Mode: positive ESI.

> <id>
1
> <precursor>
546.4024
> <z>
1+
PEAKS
71.0858 [33%] [C5H11+];
85.1014 [26%] [C6H13+];
89.0600 [100%];
121.0652 [28%] [C8H9O+];
133.0864 [68%];
177.1129 [25%];
247.2067 [30%] [C17H27O+];
291.2329 [37%] [C19H31O2+];
403.2343 [28%] [C20H35O8+ (C9H21N lost)];
529.3752 [45%] [C29H53O8+ (NH3 lost)]
-> Ion formula C29H56NO8+; adduct and structure open. Class: Benzene and substituted derivatives. It comes off at 1.6 min. Energy setting: 30.

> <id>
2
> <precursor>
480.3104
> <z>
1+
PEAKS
81.0699 [4%];
95.0857 [4%];
97.1013 [3%];
104.1072 [6%] [C5H14NO+];
109.1011 [3%];
155.0106 [4%] [C5H8KO3+];
198.2228 [4%];
308.2958 [11%] [C20H38NO+ (C5H9KO4 lost)];
339.2907 [100%] [C21H39O3+ (C4H8KNO2 lost)];
462.2988 [5%] [C25H45KNO4+ (H2O lost)]
-> Ion formula C25H47KNO5+; adduct and structure open. Another ion of the same compound would help confirm this. It comes off at 1.6 min. Energy setting: 30.

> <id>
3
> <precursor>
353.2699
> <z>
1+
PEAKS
71.0858 [39%] [C5H11+];
81.0702 [40%] [C6H9+];
89.0601 [45%];
93.0703 [31%] [C7H9+];
95.0859 [32%] [C7H11+];
109.1017 [27%] [C8H13+];
121.0653 [100%] [C8H9O+];
165.0917 [56%] [C10H13O2+ (C11H24O2 lost)];
227.1287 [45%] [C12H19O4+ (C9H18 lost)];
261.2225 [80%] [C18H29O+ (C3H8O3 lost)]
-> Likely formula C21H36O4 ([M+H]+, ion C21H37O4+). It comes off at 1.6 min. Energy setting: 30.
Ranked candidates for C21H36O4 [M+H]+: 2-[2-[2-(4-nonylphenoxy)ethoxy]ethoxy]ethanol, CCCCCCCCCc1ccc(OCCOCCOCCO)cc1: 20% | none of these: 80%

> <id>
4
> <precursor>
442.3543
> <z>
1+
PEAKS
71.0858 [29%] [C5H11+];
85.1014 [22%] [C6H13+];
89.0601 [54%];
121.0653 [57%] [C8H9O+];
133.0867 [32%];
165.0917 [34%] [C10H13O2+];
271.1555 [100%] [C14H23O5+ (C11H25N lost)];
316.1853 [18%];
397.2971 [31%] [C23H41O5+ (C2H7N lost)];
442.3538 [82%] [C25H48NO5+ (precursor)]
-> Ion formula C25H48NO5+; adduct and structure open. It comes off at 1.6 min. Energy setting: 30.

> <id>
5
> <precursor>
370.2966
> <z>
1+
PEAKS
71.0858 [32%] [C5H11+];
85.1015 [25%] [C6H13+];
89.0600 [29%];
93.0700 [4%] [C7H9+];
121.0652 [54%] [C8H9O+];
127.1483 [4%];
133.0863 [15%];
139.0758 [6%] [C8H11O2+];
165.0916 [47%] [C10H13O2+];
227.1286 [100%] [C12H19O4+ (C9H21N lost)]
-> Likely formula C21H36O4 ([M+NH4]+, ion C21H40NO4+). Class: Phenol ethers. It comes off at 1.6 min. Energy setting: 30.
Ranked candidates for C21H36O4 [M+NH4]+: CCCCCCC(C)(C)c1ccc(OCCOCCOCCO)cc1: 29% | none of these: 71%

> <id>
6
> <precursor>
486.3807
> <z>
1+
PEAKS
71.0857 [15%] [C5H11+];
88.1125 [18%];
89.0599 [32%];
121.0650 [20%] [C8H9O+];
133.0867 [29%];
165.0916 [14%] [C10H13O2+];
291.2321 [12%];
315.1815 [69%] [C16H27O6+ (C11H25N lost)];
441.3224 [47%] [C25H45O6+ (C2H7N lost)];
486.3804 [100%] [C27H52NO6+ (precursor)]
-> Ion formula C27H52NO6+; adduct and structure open. It comes off at 1.7 min. Energy setting: 30.

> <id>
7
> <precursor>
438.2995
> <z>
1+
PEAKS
155.0110 [5%] [C3H8O5P+];
198.2147 [12%];
266.2855 [100%] [C18H36N+ (C3H9O6P lost)];
284.2960 [34%] [C18H38NO+ (C3H7O5P lost)];
317.1809 [3%];
318.1849 [15%];
336.1949 [4%];
364.2631 [6%] [C18H39NO4P+ (C3H6O2 lost)];
420.2878 [23%] [C21H43NO5P+ (H2O lost)];
438.3000 [48%] [C21H45NO6P+ (precursor)]
-> Tentative: LPE O-16:1 (C21H44NO6P, [M+H]+). (ether lysophosphatidylethanolamine). It comes off at 1.7 min. Energy setting: 30.

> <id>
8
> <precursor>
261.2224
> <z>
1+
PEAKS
79.0543 [13%] [C6H7+ (C12H22O lost)];
81.0703 [15%] [C6H9+ (C12H20O lost)];
93.0703 [21%] [C7H9+ (C11H20O lost)];
95.0860 [14%] [C7H11+ (C11H18O lost)];
107.0862 [20%] [C8H11+ (C10H18O lost)];
121.1019 [19%] [C9H13+ (C9H16O lost)];
135.1175 [20%] [C10H15+ (C8H14O lost)];
149.1333 [18%] [C11H17+ (C7H12O lost)];
243.2115 [27%] [C18H27+ (H2O lost)];
261.2222 [100%] [C18H29O+ (precursor)]
-> Ion formula C18H29O+; adduct and structure open. Class: Fatty Acyls. It comes off at 1.8 min. Energy setting: 30.

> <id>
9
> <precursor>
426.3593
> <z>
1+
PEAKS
85.0287 [100%] [C4H5O2+];
144.1023 [4%];
367.2851 [5%] [C22H39O4+ (C3H9N lost)];
426.3591 [81%] [C25H48NO4+ (precursor)]
-> Ion formula C25H48NO4+; adduct and structure open. Class: Fatty Acyls. It comes off at 1.8 min. Energy setting: 30.

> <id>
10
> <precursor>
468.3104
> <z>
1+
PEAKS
71.0858 [3%];
85.1015 [3%];
97.1022 [2%];
102.1278 [4%];
107.0130 [2%];
127.0001 [2%];
148.1094 [2%];
296.2958 [10%] [C19H38NO+ (C3H9O6P lost)];
327.2902 [100%] [C20H39O3+ (C2H8NO4P lost)];
407.2574 [3%]
-> LPE 17:0, C22H46NO7P, [M+H]+; lysophosphatidylethanolamine by its class-specific fragments. It comes off at 1.8 min. Energy setting: 30.

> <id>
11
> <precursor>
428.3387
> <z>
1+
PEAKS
71.0859 [18%] [C5H11+];
85.1014 [21%] [C6H13+];
89.0600 [35%];
121.0653 [42%] [C8H9O+];
133.0866 [18%];
156.0391 [7%];
165.0916 [26%] [C10H13O2+];
209.1176 [11%] [C12H17O3+];
271.1552 [100%] [C14H23O5+ (C10H23N lost)];
411.3114 [10%] [C24H43O5+ (NH3 lost)]
-> Likely formula C24H42O5 ([M+NH4]+, ion C24H46NO5+). It comes off at 1.9 min. Energy setting: 30.

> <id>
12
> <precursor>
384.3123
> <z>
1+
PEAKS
71.0858 [20%] [C5H11+];
85.1014 [31%] [C6H13+];
89.0599 [22%];
93.0703 [3%] [C7H9+];
121.0652 [50%] [C8H9O+];
133.0862 [16%];
139.0757 [7%] [C8H11O2+];
165.0915 [45%] [C10H13O2+];
227.1028 [2%];
227.1284 [100%] [C12H19O4+ (C10H23N lost)]
-> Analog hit: MG 18:3 | [M+NH4]+ | delta +14.0157 | +CH2. So [M+NH4]+ of C22H38O4. Suggests one more CH2 (methylated form or homolog). The link is tentative. It comes off at 1.9 min. Energy setting: 30.

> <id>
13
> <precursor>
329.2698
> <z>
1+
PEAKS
81.0701 [49%] [C6H9+];
83.0858 [43%] [C6H11+];
95.0858 [37%] [C7H11+];
97.1015 [39%] [C7H13+];
121.1017 [71%] [C9H13+];
135.1174 [61%] [C10H15+ (C9H22O4 lost)];
149.1331 [30%] [C11H17+ (C8H20O4 lost)];
219.2115 [100%] [C16H27+ (C3H10O4 lost)];
237.2222 [76%] [C16H29O+ (C3H8O3 lost)];
311.2592 [50%] [C19H35O3+ (H2O lost)]
-> Likely formula C19H36O4 ([M+H]+, ion C19H37O4+). Class: Glycerolipids. It comes off at 2.0 min. Energy setting: 30.

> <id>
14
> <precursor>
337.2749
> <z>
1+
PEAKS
81.0702 [25%] [C6H9+];
83.0858 [11%] [C6H11+];
95.0859 [24%] [C7H11+];
97.1016 [8%] [C7H13+];
109.1016 [17%] [C8H13+];
121.1016 [7%] [C9H13+];
123.1172 [9%] [C9H15+];
245.2276 [7%] [C18H29+ (C3H8O3 lost)];
263.2382 [14%] [C18H31O+ (C3H6O2 lost)];
337.2750 [100%] [C21H37O3+ (precursor)]
-> Ion formula C21H37O3+; adduct and structure open. It comes off at 2.2 min. Energy setting: 30.

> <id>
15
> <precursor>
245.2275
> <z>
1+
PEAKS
81.0702 [12%] [C6H9+ (C12H20 lost)];
95.0859 [14%] [C7H11+ (C11H18 lost)];
119.0861 [11%] [C9H11+ (C9H18 lost)];
121.1016 [17%] [C9H13+ (C9H16 lost)];
133.1017 [18%] [C10H13+ (C8H16 lost)];
147.1174 [16%] [C11H15+ (C7H14 lost)];
161.1331 [25%] [C12H17+ (C6H12 lost)];
163.1487 [13%] [C12H19+ (C6H10 lost)];
175.1488 [15%] [C13H19+ (C5H10 lost)];
245.2275 [100%] [C18H29+ (precursor)]
-> Ion formula C18H29+; adduct and structure open. It comes off at 2.2 min. Energy setting: 30.

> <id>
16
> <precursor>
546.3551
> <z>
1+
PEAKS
71.0857 [2%];
86.0967 [19%] [C5H12N+];
104.1073 [100%] [C5H14NO+];
146.9822 [22%] [C2H5NaO4P+];
341.3061 [12%] [C21H41O3+];
487.2812 [78%] [C23H45NaO7P+ (C3H9N lost)];
546.3550 [28%] [C26H54NNaO7P+ (precursor)]
-> C26H54NO7P, seen as [M+Na]+: LPC 18:0. Branching and the place of the chain on the backbone are not determined. Class: lysophosphatidylcholine. It comes off at 2.2 min. Energy setting: 30.

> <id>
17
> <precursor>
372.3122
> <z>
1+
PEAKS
81.0702 [60%] [C6H9+];
83.0858 [22%] [C6H11+];
95.0858 [67%] [C7H11+];
109.1016 [44%] [C8H13+];
121.1016 [27%] [C9H13+];
123.1173 [28%] [C9H15+];
161.1330 [21%] [C12H17+];
245.2272 [92%] [C18H29+ (C3H13NO4 lost)];
263.2380 [100%] [C18H31O+ (C3H11NO3 lost)];
337.2748 [56%] [C21H37O3+ (H2O + NH3 lost)]
-> MG 18:2, C21H38O4, [M+NH4]+ (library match). Class: monoacylglycerol. It comes off at 2.2 min. Energy setting: 30.

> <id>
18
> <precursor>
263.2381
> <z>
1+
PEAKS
81.0702 [45%] [C6H9+ (C12H22O lost)];
95.0859 [46%] [C7H11+ (C11H20O lost)];
109.1016 [35%] [C8H13+ (C10H18O lost)];
121.1018 [12%] [C9H13+ (C9H18O lost)];
123.1172 [19%] [C9H15+ (C9H16O lost)];
133.1017 [10%] [C10H13+ (C8H18O lost)];
151.1486 [10%] [C11H19+ (C7H12O lost)];
165.1644 [11%] [C12H21+ (C6H10O lost)];
245.2275 [46%] [C18H29+ (H2O lost)];
263.2381 [100%] [C18H31O+ (precursor)]
-> Ion formula C18H31O+; adduct and structure open. Class: Fatty Acyls. Co-elutes with scan 17, which gives this ion as a fragment: possibly formed in the source. It comes off at 2.2 min. Energy setting: 30.

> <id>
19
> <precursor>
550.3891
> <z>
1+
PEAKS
86.0966 [14%] [C5H12N+];
104.1073 [76%] [C5H14NO+];
125.0007 [6%] [C2H6O4P+];
184.0740 [100%] [C5H15NO4P+];
532.3754 [11%];
550.3885 [43%] [C28H57NO7P+ (precursor)]
-> LPC 20:1, C28H56NO7P, [M+H]+; lysophosphatidylcholine by its class-specific fragments. The chain is known only by its carbons and double bonds. It comes off at 2.4 min. Energy setting: 30.

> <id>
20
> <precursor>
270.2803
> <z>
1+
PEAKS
71.0857 [16%] [C5H11+ (C12H25NO lost)];
158.1546 [27%] [C9H20NO+ (C8H16 lost)];
180.0152 [2%];
188.7863 [2%];
256.1892 [1%];
270.2802 [100%] [C17H36NO+ (precursor)]
-> Likely formula C17H35NO ([M+H]+, ion C17H36NO+). It comes off at 2.5 min. Energy setting: 30.

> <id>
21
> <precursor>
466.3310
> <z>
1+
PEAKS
84.0810 [3%];
97.1010 [2%];
155.0103 [8%] [C3H8O5P+];
200.8952 [2%];
294.3167 [100%] [C20H40N+ (C3H9O6P lost)];
312.3272 [44%] [C20H42NO+ (C3H7O5P lost)];
392.2929 [10%] [C20H43NO4P+ (C3H6O2 lost)];
448.3199 [24%] [C23H47NO5P+ (H2O lost)];
466.3304 [47%] [C23H49NO6P+ (precursor)]
-> Likely formula C23H48NO6P ([M+H]+, ion C23H49NO6P+). Class: Glycerophospholipids. It comes off at 2.6 min. Energy setting: 30.

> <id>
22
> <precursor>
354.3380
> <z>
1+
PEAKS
71.0859 [34%] [C5H11+];
81.0702 [46%] [C6H9+];
83.0859 [75%] [C6H11+];
95.0858 [64%] [C7H11+];
97.1015 [100%] [C7H13+];
109.1016 [47%] [C8H13+];
111.1172 [47%] [C8H15+];
319.3025 [73%];
336.3275 [26%] [C22H42NO+ (H2O lost)];
354.3358 [51%] [C22H44NO2+ (precursor)]
-> Ion formula C22H44NO2+; adduct and structure open. It comes off at 2.7 min. Energy setting: 30.

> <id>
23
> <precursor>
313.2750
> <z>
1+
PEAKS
71.0859 [18%] [C5H11+];
81.0703 [10%] [C6H9+];
83.0858 [7%] [C6H11+];
85.1013 [13%] [C6H13+];
95.0860 [19%] [C7H11+];
97.1019 [4%] [C7H13+];
109.1015 [8%] [C8H13+];
123.1173 [3%] [C9H15+ (C10H22O3 lost)];
257.2478 [3%] [C16H33O2+ (C3H4O lost)];
313.2749 [100%] [C19H37O3+ (precursor)]
-> Ion formula C19H37O3+; adduct and structure open. Class: Glycerolipids. It comes off at 2.7 min. Energy setting: 30.

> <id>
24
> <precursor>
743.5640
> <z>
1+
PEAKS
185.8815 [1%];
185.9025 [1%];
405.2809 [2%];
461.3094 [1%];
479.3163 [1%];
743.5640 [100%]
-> No annotation. It comes off at 2.7 min. Energy setting: 30.

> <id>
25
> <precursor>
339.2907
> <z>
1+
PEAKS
81.0702 [14%] [C6H9+];
83.0858 [21%] [C6H11+];
95.0859 [19%] [C7H11+];
97.1015 [15%] [C7H13+];
109.1016 [11%] [C8H13+];
111.1172 [6%] [C8H15+];
121.1016 [11%] [C9H13+];
135.1173 [10%] [C10H15+];
265.2537 [10%] [C18H33O+ (C3H6O2 lost)];
339.2906 [100%] [C21H39O3+ (precursor)]
-> Ion formula C21H39O3+; adduct and structure open. Class: Glycerolipids. It comes off at 2.8 min. Energy setting: 30.

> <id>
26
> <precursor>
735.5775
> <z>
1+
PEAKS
379.2832 [100%] [C21H40NaO4+]
-> Lipid MG 18:1 (C21H40O4, [2M+Na]+); chains and positions are not fixed. Another ion of the same compound would help confirm this. It comes off at 2.8 min. Energy setting: 30.

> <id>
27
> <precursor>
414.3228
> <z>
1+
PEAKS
82.9822 [3%];
95.0861 [4%];
107.9053 [3%];
117.0550 [100%] [C5H9O3+];
133.1021 [3%];
322.7360 [3%];
333.1838 [4%];
337.2724 [37%];
379.2856 [14%] [C23H39O4+ (H2O + NH3 lost)]
-> Best ion formula, uncertain: C23H44NO5+. It comes off at 2.8 min. Energy setting: 30.

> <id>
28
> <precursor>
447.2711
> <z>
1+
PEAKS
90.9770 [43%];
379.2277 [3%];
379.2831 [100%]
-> No annotation. It comes off at 2.8 min. Energy setting: 30.

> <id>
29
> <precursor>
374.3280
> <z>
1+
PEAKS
81.0702 [27%] [C6H9+];
83.0858 [26%] [C6H11+];
95.0858 [32%] [C7H11+];
97.1015 [22%] [C7H13+];
109.1016 [23%] [C8H13+];
121.1016 [38%] [C9H13+];
135.1174 [32%] [C10H15+];
247.2431 [53%] [C18H31+ (C3H13NO4 lost)];
265.2537 [100%] [C18H33O+ (C3H11NO3 lost)];
339.2904 [82%] [C21H39O3+ (H2O + NH3 lost)]
-> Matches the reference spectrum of MG 18:1: C21H40O4, ion [M+NH4]+. The chain is known only by its carbons and double bonds. Class: monoacylglycerol. It comes off at 2.8 min. Energy setting: 30.

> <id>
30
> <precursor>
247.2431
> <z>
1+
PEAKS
79.0545 [11%] [C6H7+ (C12H24 lost)];
81.0702 [18%] [C6H9+ (C12H22 lost)];
93.0703 [17%] [C7H9+ (C11H22 lost)];
95.0859 [19%] [C7H11+ (C11H20 lost)];
107.0859 [20%] [C8H11+ (C10H20 lost)];
109.1016 [12%] [C8H13+ (C10H18 lost)];
121.1016 [59%] [C9H13+ (C9H18 lost)];
135.1173 [43%] [C10H15+ (C8H16 lost)];
149.1331 [18%] [C11H17+ (C7H14 lost)];
247.2430 [100%] [C18H31+ (precursor)]
-> Ion formula C18H31+; adduct and structure open. Co-elutes with scan 29, which gives this ion as a fragment: possibly formed in the source. It comes off at 2.8 min. Energy setting: 30.

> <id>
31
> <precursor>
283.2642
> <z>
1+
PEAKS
71.0858 [80%] [C5H11+];
81.0702 [67%] [C6H9+];
83.0858 [95%] [C6H11+];
85.1015 [65%] [C6H13+ (C12H22O2 lost)];
95.0859 [77%] [C7H11+ (C11H24O2 lost)];
97.1016 [81%] [C7H13+ (C11H22O2 lost)];
135.1174 [68%] [C10H15+ (C8H20O2 lost)];
149.1330 [70%] [C11H17+ (C7H18O2 lost)];
247.2431 [100%] [C18H31+ (2 H2O lost)];
265.2536 [64%] [C18H33O+ (H2O lost)]
-> Ion formula C18H35O2+; adduct and structure open. It comes off at 2.9 min. Energy setting: 30.

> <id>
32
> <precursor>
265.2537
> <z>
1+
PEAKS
81.0702 [27%] [C6H9+ (C12H24O lost)];
83.0858 [28%] [C6H11+ (C12H22O lost)];
95.0859 [33%] [C7H11+ (C11H22O lost)];
97.1015 [24%] [C7H13+ (C11H20O lost)];
109.1016 [20%] [C8H13+ (C10H20O lost)];
121.1016 [40%] [C9H13+ (C9H20O lost)];
135.1173 [35%] [C10H15+ (C8H18O lost)];
149.1331 [15%] [C11H17+ (C7H16O lost)];
247.2430 [39%] [C18H31+ (H2O lost)];
265.2537 [100%] [C18H33O+ (precursor)]
-> Ion formula C18H33O+; adduct and structure open. Class: Fatty Acyls. It comes off at 2.9 min. Energy setting: 30.

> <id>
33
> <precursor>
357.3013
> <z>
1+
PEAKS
81.0702 [52%] [C6H9+];
83.0858 [48%] [C6H11+];
95.0859 [61%] [C7H11+];
97.1015 [41%] [C7H13+];
109.1016 [44%] [C8H13+];
121.1016 [83%] [C9H13+];
135.1173 [70%] [C10H15+];
247.2430 [90%] [C18H31+ (C3H10O4 lost)];
265.2538 [100%] [C18H33O+ (C3H8O3 lost)];
339.2909 [87%] [C21H39O3+ (H2O lost)]
-> Lipid MG 18:1 (C21H40O4, [M+H]+), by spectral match. Compound class: monoacylglycerol. It comes off at 2.9 min. Energy setting: 30.

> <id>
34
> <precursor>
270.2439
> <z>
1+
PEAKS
81.0701 [30%] [C6H9+ (C10H23NO2 lost)];
83.0858 [34%] [C6H11+ (C10H21NO2 lost)];
95.0858 [80%] [C7H11+ (C9H21NO2 lost)];
97.1016 [29%] [C7H13+ (C9H19NO2 lost)];
109.1016 [58%] [C8H13+ (C8H19NO2 lost)];
133.1017 [19%] [C10H13+ (C6H19NO2 lost)];
175.1488 [95%] [C13H19+ (C3H13NO2 lost)];
193.1595 [62%] [C13H21O+ (C3H11NO lost)];
211.1701 [30%] [C13H23O2+ (C3H9N lost)];
228.1967 [100%] [C13H26NO2+ (C3H6 lost)]
-> Ion formula C16H32NO2+; adduct and structure open. It comes off at 2.9 min. Energy setting: 30.

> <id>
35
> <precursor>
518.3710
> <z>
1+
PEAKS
81.0702 [2%];
83.0858 [3%];
95.0860 [3%];
97.1017 [2%];
109.1014 [3%];
159.0658 [100%] [C7H11O4+];
200.9551 [2%];
200.9730 [2%];
265.2553 [6%];
381.3013 [50%] [C23H41O4+ (C4H11NO4 lost)]
-> Likely formula C27H48O8 ([M+NH4]+, ion C27H52NO8+). It comes off at 3.0 min. Energy setting: 30.
Ranked candidates for C27H48O8 [M+NH4]+: 2,3-diacetyloxypropyl 12-acetyloxyoctadecanoate, CCCCCCC(CCCCCCCCCCC(=O)OCC(COC(C)=O)OC(C)=O)OC(C)=O: 45% | 1,3-diacetyloxypropan-2-yl 12-acetyloxyoctadecanoate, CCCCCCC(CCCCCCCCCCC(=O)OC(COC(C)=O)COC(C)=O)OC(C)=O: 7% | CCCCCCCC(CCCCCCCCCC(=O)OCC(COC(C)=O)OC(C)=O)OC(C)=O: 6% | 2,3-diacetyloxypropyl 9-acetyloxyoctadecanoate, CCCCCCCCCC(CCCCCCCC(=O)OCC(COC(C)=O)OC(C)=O)OC(C)=O: 4% | 1,3-diacetyloxypropan-2-yl 10-acetyloxyoctadecanoate, CCCCCCCCC(CCCCCCCCC(=O)OC(COC(C)=O)COC(C)=O)OC(C)=O: 3% | none of these: 35%

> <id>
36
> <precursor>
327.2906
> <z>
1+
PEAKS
71.0858 [23%] [C5H11+];
81.0702 [10%] [C6H9+];
83.0859 [9%] [C6H11+];
85.1015 [17%] [C6H13+];
95.0858 [16%] [C7H11+];
97.1016 [7%] [C7H13+];
109.1016 [9%] [C8H13+];
123.1174 [4%] [C9H15+];
271.2642 [6%] [C17H35O2+ (C3H4O lost)];
327.2905 [100%] [C20H39O3+ (precursor)]
-> Ion formula C20H39O3+; adduct and structure open. Class: Glycerolipids. It comes off at 3.1 min. Energy setting: 30.

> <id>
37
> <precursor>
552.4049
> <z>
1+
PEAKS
86.0969 [17%] [C5H12N+];
104.1073 [76%] [C5H14NO+];
125.0007 [4%] [C2H6O4P+];
184.0741 [100%] [C5H15NO4P+];
369.3385 [2%];
534.3917 [8%];
552.4045 [43%] [C28H59NO7P+ (precursor)]
-> lysophosphatidylcholine; LPC 20:0; C28H58NO7P; [M+H]+. Branching and the place of the chain on the backbone are not determined. It comes off at 3.1 min. Energy setting: 30.

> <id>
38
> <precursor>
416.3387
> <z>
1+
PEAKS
81.0701 [9%] [C6H9+];
83.0858 [11%] [C6H11+];
95.0859 [9%] [C7H11+];
97.1015 [7%] [C7H13+];
109.1017 [7%] [C8H13+];
117.0550 [58%] [C5H9O3+];
121.1016 [8%] [C9H13+];
265.2538 [7%] [C18H33O+ (C5H13NO4 lost)];
339.2904 [22%] [C21H39O3+ (C2H7NO2 lost)];
381.3012 [100%] [C23H41O4+ (H2O + NH3 lost)]
-> Ion formula C23H46NO5+; adduct and structure open. Class: Glycerolipids. It comes off at 3.2 min. Energy setting: 30.

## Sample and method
Organism: Homo sapiens
Instrument: Thermo Q Exactive Plus Orbitrap
Material: jejunum lumen supernatant
Time: time point 8
Method: CSH, positive mode
Sample: factor: Time point 8
Title: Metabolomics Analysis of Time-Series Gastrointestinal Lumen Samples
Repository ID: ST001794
